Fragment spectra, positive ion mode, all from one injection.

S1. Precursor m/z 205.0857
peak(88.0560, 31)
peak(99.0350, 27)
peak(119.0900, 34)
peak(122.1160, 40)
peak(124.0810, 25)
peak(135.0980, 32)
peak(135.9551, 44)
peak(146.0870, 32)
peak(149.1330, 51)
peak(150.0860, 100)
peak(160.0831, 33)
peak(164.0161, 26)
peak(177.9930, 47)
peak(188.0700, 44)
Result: No confident match or formula. Observed at 2142 s.

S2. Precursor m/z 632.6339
peak(252.2681, 10) "C17H34N+"
peak(264.2670, 100) "C18H34N+"
peak(282.3100, 15)
peak(368.4470, 3)
peak(614.6171, 5)
Result: Cer 18:1;O2/24:0, C42H83NO3, [M+H-H2O]+; ceramide by its class-specific fragments. Observed at 2165 s.

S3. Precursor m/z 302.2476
peak(56.9830, 14)
peak(81.0001, 5)
peak(84.9210, 5)
peak(93.0710, 5)
peak(99.0800, 100) "C6H11O+"
peak(102.0560, 14)
peak(105.0050, 4)
peak(109.0830, 5)
peak(117.0311, 4)
peak(121.1101, 4)
peak(123.0730, 8)
peak(141.0650, 7)
peak(213.0690, 12)
peak(284.2360, 5) "C20H30N+ (loss of H2O)"
Result: Composition C20H32NO+; not identified further. Estimated probability 0.91. Observed at 2194 s.

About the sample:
Sample origin: Homo sapiens
Instrument: Orbitrap Eclipse
Method: MS/MS in quadrupole linear ion trap
Material: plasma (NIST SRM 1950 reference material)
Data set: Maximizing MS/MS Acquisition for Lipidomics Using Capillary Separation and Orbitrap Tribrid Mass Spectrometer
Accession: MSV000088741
